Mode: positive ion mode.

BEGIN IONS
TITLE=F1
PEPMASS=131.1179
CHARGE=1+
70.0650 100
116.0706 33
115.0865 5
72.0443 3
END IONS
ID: Composition C6H15N2O+; not identified further. May be an in-source fragment. Estimated probability 1.00. Retention 9.2 min. Energy setting: 35.
Peak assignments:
70.0650 = C4H8N+ (loss of C2H7NO)
115.0865 = C5H11N2O+ (loss of CH4)

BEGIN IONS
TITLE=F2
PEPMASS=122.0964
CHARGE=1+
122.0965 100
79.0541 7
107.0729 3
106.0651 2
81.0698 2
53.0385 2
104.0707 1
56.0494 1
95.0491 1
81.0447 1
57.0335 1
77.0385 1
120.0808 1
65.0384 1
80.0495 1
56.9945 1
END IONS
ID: Likely formula C8H11N ([M+H]+, ion C8H12N+). Likely class: Pyridines and derivatives. Estimated probability 0.98. Retention 9.2 min. Energy setting: 35.
Peak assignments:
53.0385 = C4H5+ (loss of C4H7N)
56.0494 = C3H6N+ (loss of C5H6)
65.0384 = C5H5+ (loss of C3H7N)
77.0385 = C6H5+ (loss of C2H7N)
79.0541 = C6H7+ (loss of C2H5N)
80.0495 = C5H6N+ (loss of C3H6)
81.0698 = C6H9+ (loss of C2H3N)
106.0651 = C7H8N+ (loss of CH4)
107.0729 = C7H9N+•
122.0965 = precursor
Chance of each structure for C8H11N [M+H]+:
2,4,6-Trimethylpyridine, Cc1cc(C)nc(C)c1 0.41
2,3,6-trimethylpyridine, Cc1ccc(C)c(C)n1 0.06
not listed 0.53

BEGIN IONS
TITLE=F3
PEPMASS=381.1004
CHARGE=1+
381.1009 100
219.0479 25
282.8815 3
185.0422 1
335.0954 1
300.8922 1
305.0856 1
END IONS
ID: [M+Na]+, C12H22O12, OC(C(O)C(=O)O)C(OC1OC(CO)C(O)C(O)C1O)C(O)CO, Lactobionic acid [level 2] A positional isomer or stereoisomer could give the same spectrum. Belongs to Lipids and lipid-like molecules / Fatty Acyls. Retention 9.2 min. Energy setting: 35.
Peak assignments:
185.0422 = C6H10NaO5+
219.0479 = C6H12NaO7+
335.0954 = C11H20NaO10+ (loss of CH2O2)
381.1009 = precursor

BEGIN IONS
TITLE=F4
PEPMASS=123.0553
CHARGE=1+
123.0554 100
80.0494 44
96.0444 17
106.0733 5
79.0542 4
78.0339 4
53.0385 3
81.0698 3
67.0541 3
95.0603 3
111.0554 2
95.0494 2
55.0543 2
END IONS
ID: [M+H]+ of C6H6N2O. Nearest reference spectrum Nicotinamide, NC(=O)c1cccnc1; the fit is partial, so an isomer is as likely. Ambiguous: Isonicotinamide (NC(=O)c1ccncc1) fits too. Class: Pyridines and derivatives. Retention 9.2 min. Energy setting: 35.
Peak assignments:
53.0385 = C4H5+ (loss of C2H2N2O)
78.0339 = C5H4N+ (loss of CH3NO)
80.0494 = C5H6N+ (loss of HNCO)
96.0444 = C5H6NO+ (loss of HCN)
123.0554 = precursor

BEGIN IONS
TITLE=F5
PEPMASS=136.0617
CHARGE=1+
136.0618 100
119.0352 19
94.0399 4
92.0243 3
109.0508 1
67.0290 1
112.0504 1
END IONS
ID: Neutral formula C5H5N5 ([M+H]+); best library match Adenine, SMILES Nc1ncnc2[nH]cnc12. (Imidazopyrimidines). Retention 9.2 min. Energy setting: 35.
Peak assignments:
67.0290 = C3H3N2+ (loss of C2H3N3)
92.0243 = C4H2N3+ (loss of CH4N2)
94.0399 = C4H4N3+ (loss of CH2N2)
109.0508 = C4H5N4+ (loss of HCN)
119.0352 = C5H3N4+ (loss of NH3)
136.0618 = precursor

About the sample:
Sample origin: Homo sapiens
Acquired on: Thermo Orbitrap Fusion Lumos Tribrid
This injection: method: HILIC positive mode; clinical group: leukemia; material: pre-infusion CD19 CAR-T cells; sample source: CAR-T cells; outcome: Short term responders
Data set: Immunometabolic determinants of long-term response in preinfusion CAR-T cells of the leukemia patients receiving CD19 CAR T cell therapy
